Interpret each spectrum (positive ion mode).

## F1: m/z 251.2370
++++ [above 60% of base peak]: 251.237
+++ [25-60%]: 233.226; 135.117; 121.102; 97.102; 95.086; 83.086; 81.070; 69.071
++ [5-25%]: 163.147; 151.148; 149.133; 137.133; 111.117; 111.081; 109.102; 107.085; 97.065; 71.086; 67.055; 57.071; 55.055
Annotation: The ion is C17H31O+. Eluted at 7.4 min.
Peaks: m/z 251.237 C17H31O+ precursor | m/z 233.226 C17H29+ (loss of H2O) | m/z 151.148 C11H19+ | m/z 149.133 C11H17+ | m/z 137.133 C10H17+ | m/z 135.117 C10H15+ | m/z 121.102 C9H13+ | m/z 111.117 C8H15+ | m/z 111.081 C7H11O+ | m/z 109.102 C8H13+ | m/z 107.085 C8H11+ | m/z 97.102 C7H13+ | m/z 97.065 C6H9O+ | m/z 95.086 C7H11+ | m/z 83.086 C6H11+ | m/z 81.070 C6H9+ | m/z 71.086 C5H11+ | m/z 69.071 C5H9+ | m/z 67.055 C5H7+ | m/z 57.071 C4H9+ | m/z 55.055 C4H7+

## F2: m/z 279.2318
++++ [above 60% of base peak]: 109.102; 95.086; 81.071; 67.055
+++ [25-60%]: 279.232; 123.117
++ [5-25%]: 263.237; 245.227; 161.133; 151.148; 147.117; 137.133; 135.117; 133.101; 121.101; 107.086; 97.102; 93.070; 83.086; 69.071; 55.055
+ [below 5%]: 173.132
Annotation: The ion is C18H31O2+. Class: Fatty Acyls. Eluted at 7.5 min.
Peaks: m/z 279.232 C18H31O2+ precursor | m/z 161.133 C12H17+ | m/z 151.148 C11H19+ | m/z 147.117 C11H15+ | m/z 137.133 C10H17+ | m/z 135.117 C10H15+ | m/z 133.101 C10H13+ | m/z 123.117 C9H15+ | m/z 121.101 C9H13+ | m/z 109.102 C8H13+ | m/z 107.086 C8H11+ | m/z 97.102 C7H13+ | m/z 95.086 C7H11+ | m/z 93.070 C7H9+ | m/z 83.086 C6H11+ | m/z 81.071 C6H9+ | m/z 69.071 C5H9+ | m/z 67.055 C5H7+ | m/z 55.055 C4H7+

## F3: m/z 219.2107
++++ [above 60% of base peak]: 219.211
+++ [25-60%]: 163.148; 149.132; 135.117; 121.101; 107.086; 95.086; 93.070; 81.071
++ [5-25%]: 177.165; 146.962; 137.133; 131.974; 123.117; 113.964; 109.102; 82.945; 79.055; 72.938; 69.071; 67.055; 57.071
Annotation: The ion is C16H27+. Eluted at 7.7 min.
Peaks: m/z 219.211 C16H27+ precursor | m/z 177.165 C13H21+ (loss of C3H6) | m/z 163.148 C12H19+ (loss of C4H8) | m/z 149.132 C11H17+ (loss of C5H10) | m/z 137.133 C10H17+ (loss of C6H10) | m/z 135.117 C10H15+ (loss of C6H12) | m/z 123.117 C9H15+ (loss of C7H12) | m/z 121.101 C9H13+ (loss of C7H14) | m/z 109.102 C8H13+ | m/z 107.086 C8H11+ | m/z 95.086 C7H11+ | m/z 93.070 C7H9+ | m/z 81.071 C6H9+ | m/z 79.055 C6H7+ | m/z 69.071 C5H9+ | m/z 67.055 C5H7+ | m/z 57.071 C4H9+

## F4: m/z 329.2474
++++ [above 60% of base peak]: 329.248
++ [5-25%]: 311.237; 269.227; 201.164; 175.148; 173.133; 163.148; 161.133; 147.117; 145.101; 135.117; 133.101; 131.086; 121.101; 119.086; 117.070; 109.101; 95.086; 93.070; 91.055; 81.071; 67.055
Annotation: The ion is C22H33O2+. Class: Fatty Acyls. Eluted at 7.7 min.
Peaks: m/z 329.248 C22H33O2+ precursor | m/z 311.237 C22H31O+ (loss of H2O) | m/z 269.227 C20H29+ (loss of C2H4O2) | m/z 201.164 C15H21+ | m/z 175.148 C13H19+ | m/z 173.133 C13H17+ | m/z 163.148 C12H19+ | m/z 161.133 C12H17+ | m/z 147.117 C11H15+ | m/z 145.101 C11H13+ | m/z 135.117 C10H15+ | m/z 133.101 C10H13+ | m/z 131.086 C10H11+ | m/z 121.101 C9H13+ | m/z 119.086 C9H11+ | m/z 117.070 C9H9+ | m/z 109.101 C8H13+ | m/z 95.086 C7H11+ | m/z 93.070 C7H9+ | m/z 91.055 C7H7+ | m/z 81.071 C6H9+ | m/z 67.055 C5H7+

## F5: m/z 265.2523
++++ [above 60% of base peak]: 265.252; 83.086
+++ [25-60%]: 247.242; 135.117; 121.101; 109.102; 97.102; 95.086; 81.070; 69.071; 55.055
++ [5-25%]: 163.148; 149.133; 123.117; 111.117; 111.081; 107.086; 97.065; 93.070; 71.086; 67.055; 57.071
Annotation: The ion is C18H33O+. Class: Fatty Acyls. Eluted at 7.8 min.
Peaks: m/z 265.252 C18H33O+ precursor | m/z 247.242 C18H31+ (loss of H2O) | m/z 163.148 C12H19+ | m/z 149.133 C11H17+ | m/z 135.117 C10H15+ | m/z 123.117 C9H15+ | m/z 121.101 C9H13+ | m/z 111.117 C8H15+ | m/z 111.081 C7H11O+ | m/z 109.102 C8H13+ | m/z 107.086 C8H11+ | m/z 97.102 C7H13+ | m/z 97.065 C6H9O+ | m/z 95.086 C7H11+ | m/z 93.070 C7H9+ | m/z 83.086 C6H11+ | m/z 81.070 C6H9+ | m/z 71.086 C5H11+ | m/z 69.071 C5H9+ | m/z 67.055 C5H7+ | m/z 57.071 C4H9+ | m/z 55.055 C4H7+

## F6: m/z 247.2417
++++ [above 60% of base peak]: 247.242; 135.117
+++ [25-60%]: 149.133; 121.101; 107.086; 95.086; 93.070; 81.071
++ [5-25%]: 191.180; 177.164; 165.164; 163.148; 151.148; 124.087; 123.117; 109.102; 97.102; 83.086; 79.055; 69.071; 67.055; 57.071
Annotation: The ion is C18H31+. Eluted at 7.8 min.
Peaks: m/z 247.242 C18H31+ precursor | m/z 191.180 C14H23+ (loss of C4H8) | m/z 177.164 C13H21+ (loss of C5H10) | m/z 165.164 C12H21+ (loss of C6H10) | m/z 163.148 C12H19+ (loss of C6H12) | m/z 151.148 C11H19+ (loss of C7H12) | m/z 149.133 C11H17+ (loss of C7H14) | m/z 135.117 C10H15+ | m/z 123.117 C9H15+ | m/z 121.101 C9H13+ | m/z 109.102 C8H13+ | m/z 107.086 C8H11+ | m/z 97.102 C7H13+ | m/z 95.086 C7H11+ | m/z 93.070 C7H9+ | m/z 83.086 C6H11+ | m/z 81.071 C6H9+ | m/z 79.055 C6H7+ | m/z 69.071 C5H9+ | m/z 67.055 C5H7+ | m/z 57.071 C4H9+

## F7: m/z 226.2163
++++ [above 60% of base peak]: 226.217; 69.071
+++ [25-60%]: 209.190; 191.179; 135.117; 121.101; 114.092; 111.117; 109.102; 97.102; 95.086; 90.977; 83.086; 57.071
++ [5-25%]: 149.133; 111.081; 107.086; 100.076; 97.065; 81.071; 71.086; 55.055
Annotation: The ion is C14H28NO+. Class: Fatty Acyls. Eluted at 7.8 min.
Peaks: m/z 226.217 C14H28NO+ precursor | m/z 209.190 C14H25O+ (loss of NH3) | m/z 191.179 C14H23+ (loss of H2O + NH3) | m/z 149.133 C11H17+ (loss of C3H11NO) | m/z 121.101 C9H13+ | m/z 114.092 C6H12NO+ | m/z 111.117 C8H15+ | m/z 111.081 C7H11O+ | m/z 109.102 C8H13+ | m/z 107.086 C8H11+ | m/z 100.076 C5H10NO+ | m/z 97.102 C7H13+ | m/z 97.065 C6H9O+ | m/z 95.086 C7H11+ | m/z 83.086 C6H11+ | m/z 81.071 C6H9+ | m/z 71.086 C5H11+ | m/z 69.071 C5H9+ | m/z 57.071 C4H9+ | m/z 55.055 C4H7+

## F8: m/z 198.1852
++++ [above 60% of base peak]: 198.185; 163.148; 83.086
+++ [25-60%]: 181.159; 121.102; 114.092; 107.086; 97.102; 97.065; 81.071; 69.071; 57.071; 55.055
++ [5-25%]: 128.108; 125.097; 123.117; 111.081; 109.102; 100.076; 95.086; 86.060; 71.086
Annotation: The ion is C12H24NO+. Class: Fatty Acyls. Eluted at 7.8 min.
Ranked candidates for C12H25NO2 [M+H-H2O]+: 3-hydroxydodecanamide, CCCCCCCCCC(O)CC(N)=O 0.07 | CCCCCCC(O)CCCCC(N)=O (in silico) 0.03 | none of these 0.90
Peaks: m/z 198.185 C12H24NO+ precursor | m/z 181.159 C12H21O+ (loss of NH3) | m/z 163.148 C12H19+ (loss of H2O + NH3) | m/z 128.108 C7H14NO+ (loss of C5H10) | m/z 125.097 C8H13O+ (loss of C4H11N) | m/z 123.117 C9H15+ (loss of C3H9NO) | m/z 121.102 C9H13+ (loss of C3H11NO) | m/z 114.092 C6H12NO+ (loss of C6H12) | m/z 111.081 C7H11O+ (loss of C5H13N) | m/z 109.102 C8H13+ (loss of C4H11NO) | m/z 107.086 C8H11+ (loss of C4H13NO) | m/z 100.076 C5H10NO+ (loss of C7H14) | m/z 97.102 C7H13+ | m/z 97.065 C6H9O+ | m/z 95.086 C7H11+ | m/z 86.060 C4H8NO+ | m/z 83.086 C6H11+ | m/z 81.071 C6H9+ | m/z 71.086 C5H11+ | m/z 69.071 C5H9+ | m/z 57.071 C4H9+ | m/z 55.055 C4H7+

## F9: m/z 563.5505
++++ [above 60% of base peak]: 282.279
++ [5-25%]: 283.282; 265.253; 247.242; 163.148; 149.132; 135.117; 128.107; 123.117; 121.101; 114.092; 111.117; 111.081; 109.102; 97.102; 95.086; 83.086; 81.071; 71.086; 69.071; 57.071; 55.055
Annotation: The ion is C36H71N2O2+. Class: Fatty Acyls. Eluted at 7.8 min.
Peaks: m/z 282.279 C18H36NO+ | m/z 265.253 C18H33O+ | m/z 247.242 C18H31+ | m/z 163.148 C12H19+ | m/z 149.132 C11H17+ | m/z 135.117 C10H15+ | m/z 128.107 C7H14NO+ | m/z 123.117 C9H15+ | m/z 121.101 C9H13+ | m/z 114.092 C6H12NO+ | m/z 111.117 C8H15+ | m/z 111.081 C7H11O+ | m/z 109.102 C8H13+ | m/z 97.102 C7H13+ | m/z 95.086 C7H11+ | m/z 83.086 C6H11+ | m/z 81.071 C6H9+ | m/z 71.086 C5H11+ | m/z 69.071 C5H9+ | m/z 57.071 C4H9+ | m/z 55.055 C4H7+

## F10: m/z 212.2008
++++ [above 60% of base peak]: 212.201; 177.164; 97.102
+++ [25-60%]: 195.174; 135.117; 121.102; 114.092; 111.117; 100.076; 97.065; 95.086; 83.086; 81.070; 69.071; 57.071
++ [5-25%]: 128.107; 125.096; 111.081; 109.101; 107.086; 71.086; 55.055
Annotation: The ion is C13H26NO+. Eluted at 7.8 min.
Peaks: m/z 212.201 C13H26NO+ precursor | m/z 195.174 C13H23O+ (loss of NH3) | m/z 177.164 C13H21+ (loss of H2O + NH3) | m/z 135.117 C10H15+ (loss of C3H11NO) | m/z 128.107 C7H14NO+ (loss of C6H12) | m/z 125.096 C8H13O+ (loss of C5H13N) | m/z 114.092 C6H12NO+ (loss of C7H14) | m/z 111.117 C8H15+ | m/z 111.081 C7H11O+ | m/z 109.101 C8H13+ | m/z 107.086 C8H11+ | m/z 100.076 C5H10NO+ | m/z 97.102 C7H13+ | m/z 97.065 C6H9O+ | m/z 95.086 C7H11+ | m/z 83.086 C6H11+ | m/z 81.070 C6H9+ | m/z 71.086 C5H11+ | m/z 69.071 C5H9+ | m/z 57.071 C4H9+ | m/z 55.055 C4H7+

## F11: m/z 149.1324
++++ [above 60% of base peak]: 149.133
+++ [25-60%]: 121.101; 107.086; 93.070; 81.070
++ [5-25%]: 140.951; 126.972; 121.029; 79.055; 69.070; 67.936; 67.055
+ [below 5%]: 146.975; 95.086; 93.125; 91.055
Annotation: The ion is C11H17+. Eluted at 7.8 min.
Peaks: m/z 149.133 C11H17+ precursor | m/z 121.101 C9H13+ (loss of C2H4) | m/z 107.086 C8H11+ (loss of C3H6) | m/z 95.086 C7H11+ (loss of C4H6) | m/z 93.070 C7H9+ (loss of C4H8) | m/z 91.055 C7H7+ (loss of C4H10) | m/z 81.070 C6H9+ (loss of C5H8) | m/z 79.055 C6H7+ (loss of C5H10) | m/z 69.070 C5H9+ (loss of C6H8) | m/z 67.055 C5H7+ (loss of C6H10)

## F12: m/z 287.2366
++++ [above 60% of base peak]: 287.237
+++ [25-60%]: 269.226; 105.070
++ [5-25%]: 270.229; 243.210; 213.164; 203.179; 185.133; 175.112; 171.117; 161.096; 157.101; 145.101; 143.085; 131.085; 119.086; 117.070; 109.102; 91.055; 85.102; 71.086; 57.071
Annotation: The ion is C20H31O+. Eluted at 7.8 min.
Peaks: m/z 287.237 C20H31O+ precursor | m/z 269.226 C20H29+ (loss of H2O) | m/z 213.164 C16H21+ (loss of C4H10O) | m/z 203.179 C15H23+ (loss of C5H8O) | m/z 185.133 C14H17+ | m/z 175.112 C12H15O+ | m/z 171.117 C13H15+ | m/z 161.096 C11H13O+ | m/z 157.101 C12H13+ | m/z 145.101 C11H13+ | m/z 143.085 C11H11+ | m/z 131.085 C10H11+ | m/z 119.086 C9H11+ | m/z 117.070 C9H9+ | m/z 109.102 C8H13+ | m/z 105.070 C8H9+ | m/z 91.055 C7H7+ | m/z 85.102 C6H13+ | m/z 71.086 C5H11+ | m/z 57.071 C4H9+

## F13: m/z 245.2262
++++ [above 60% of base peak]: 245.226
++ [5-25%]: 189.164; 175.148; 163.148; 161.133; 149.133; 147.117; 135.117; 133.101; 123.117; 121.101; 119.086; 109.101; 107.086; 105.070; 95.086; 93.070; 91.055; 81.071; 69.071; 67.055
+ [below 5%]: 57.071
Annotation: The ion is C18H29+. Eluted at 7.9 min.
Peaks: m/z 245.226 C18H29+ precursor | m/z 189.164 C14H21+ (loss of C4H8) | m/z 175.148 C13H19+ (loss of C5H10) | m/z 163.148 C12H19+ (loss of C6H10) | m/z 161.133 C12H17+ (loss of C6H12) | m/z 149.133 C11H17+ (loss of C7H12) | m/z 147.117 C11H15+ (loss of C7H14) | m/z 135.117 C10H15+ | m/z 133.101 C10H13+ | m/z 123.117 C9H15+ | m/z 121.101 C9H13+ | m/z 119.086 C9H11+ | m/z 109.101 C8H13+ | m/z 107.086 C8H11+ | m/z 105.070 C8H9+ | m/z 95.086 C7H11+ | m/z 93.070 C7H9+ | m/z 91.055 C7H7+ | m/z 81.071 C6H9+ | m/z 69.071 C5H9+ | m/z 67.055 C5H7+ | m/z 57.071 C4H9+

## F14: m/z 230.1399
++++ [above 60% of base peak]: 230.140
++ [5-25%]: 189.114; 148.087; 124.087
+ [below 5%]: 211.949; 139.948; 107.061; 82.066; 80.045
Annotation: The ion is C12H16N5+. Class: Diazines. Eluted at 8.5 min.
Peaks: m/z 230.140 C12H16N5+ precursor | m/z 189.114 C10H13N4+ (loss of C2H3N) | m/z 148.087 C8H10N3+ (loss of C4H6N2) | m/z 124.087 C6H10N3+ | m/z 107.061 C6H7N2+ | m/z 82.066 C5H8N+

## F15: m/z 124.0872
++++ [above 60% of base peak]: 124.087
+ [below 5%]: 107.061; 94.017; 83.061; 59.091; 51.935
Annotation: The ion is C6H10N3+. Eluted at 11.2 min.
Peaks: m/z 124.087 C6H10N3+ precursor | m/z 107.061 C6H7N2+ (loss of NH3) | m/z 83.061 C4H7N2+ (loss of C2H3N)

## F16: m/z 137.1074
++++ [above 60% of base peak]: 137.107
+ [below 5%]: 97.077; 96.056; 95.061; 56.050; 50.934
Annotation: Ion C8H13N2+, likely [M+H]+ of C8H12N2; structure open. Eluted at 11.7 min.
Ranked candidates: 5-ethenyl-4-[(Z)-prop-1-enyl]-4,5-dihydro-1H-imidazole, C=CC1NC=NC1C=CC as [M+H]+ 0.07 | 1,2-dimethyl-3-prop-2-enylimidazol-1-ium, C=CCn1cc[n+](C)c1C as [M]+ 0.06 | (2-butyl-1H-imidazol-5-yl)methanol, CCCCc1ncc(CO)[nH]1 as [M+H-H2O]+ 0.05 | 2,5-dimethyl-1-[(Z)-prop-1-enyl]imidazole, CC=Cn1c(C)cnc1C as [M+H]+ 0.03 | none of these 0.79
Peaks: m/z 137.107 C8H13N2+ precursor | m/z 97.077 C5H9N2+ (loss of C3H4) | m/z 95.061 C5H7N2+ (loss of C3H6) | m/z 56.050 C3H6N+ (loss of C5H7N)

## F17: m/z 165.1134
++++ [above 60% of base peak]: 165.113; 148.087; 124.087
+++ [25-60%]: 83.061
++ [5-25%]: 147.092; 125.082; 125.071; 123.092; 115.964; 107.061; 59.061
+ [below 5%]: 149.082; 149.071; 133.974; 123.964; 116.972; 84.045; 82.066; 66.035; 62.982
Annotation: The ion is C8H13N4+. Eluted at 11.8 min.
Peaks: m/z 165.113 C8H13N4+ precursor | m/z 148.087 C8H10N3+ (loss of NH3) | m/z 125.082 C5H9N4+ (loss of C3H4) | m/z 124.087 C6H10N3+ (loss of C2H3N) | m/z 123.092 C7H11N2+ (loss of CH2N2) | m/z 107.061 C6H7N2+ (loss of C2H6N2) | m/z 83.061 C4H7N2+ (loss of C4H6N2) | m/z 59.061 C2H7N2+

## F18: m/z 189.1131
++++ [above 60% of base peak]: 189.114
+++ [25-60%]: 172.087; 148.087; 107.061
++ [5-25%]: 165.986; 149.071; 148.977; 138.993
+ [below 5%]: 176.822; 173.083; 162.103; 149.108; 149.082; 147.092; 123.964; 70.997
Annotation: The ion is C10H13N4+. Eluted at 11.8 min.
Peaks: m/z 189.114 C10H13N4+ precursor | m/z 173.083 C9H9N4+ (loss of CH4) | m/z 172.087 C10H10N3+ (loss of NH3) | m/z 162.103 C9H12N3+ (loss of HCN) | m/z 149.108 C9H13N2+ (loss of CN2) | m/z 149.082 C7H9N4+ (loss of C3H4) | m/z 148.087 C8H10N3+ (loss of C2H3N) | m/z 147.092 C9H11N2+ (loss of CH2N2) | m/z 107.061 C6H7N2+ (loss of C4H6N2)

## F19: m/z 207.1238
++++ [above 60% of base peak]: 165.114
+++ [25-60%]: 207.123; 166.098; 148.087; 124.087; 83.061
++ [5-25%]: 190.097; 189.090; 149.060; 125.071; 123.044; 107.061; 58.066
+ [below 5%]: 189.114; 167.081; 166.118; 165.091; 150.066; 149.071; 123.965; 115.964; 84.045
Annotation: The ion is C10H15N4O+. Eluted at 11.8 min.
Peaks: m/z 207.123 C10H15N4O+ precursor | m/z 189.090 C10H11N3O+• | m/z 166.098 C8H12N3O+ (loss of C2H3N) | m/z 165.114 C8H13N4+ (loss of C2H2O) | m/z 149.071 C8H9N2O+ (loss of C2H6N2) | m/z 149.060 C7H7N3O+• | m/z 148.087 C8H10N3+ (loss of C2H5NO) | m/z 125.071 C6H9N2O+ (loss of C4H6N2) | m/z 124.087 C6H10N3+ (loss of C4H5NO) | m/z 107.061 C6H7N2+ | m/z 83.061 C4H7N2+ | m/z 58.066 C3H8N+

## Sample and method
Species: Rattus norvegicus
Instrument: Q Exactive
Sample: latitude and longitude as deposited: 42.06 N, 87.67 W; time: time point 4; material: blood plasma; extract: methanol-water methanol-water (4:1); method: C18 reverse phase, positive mode, Q Exactive; strain: Sprague Dawley; sleep: sleep deprivation; treatment: prebiotic diet (GOS and polydextrose)
Title: ONR Primary - Stool and Plasma
Tags: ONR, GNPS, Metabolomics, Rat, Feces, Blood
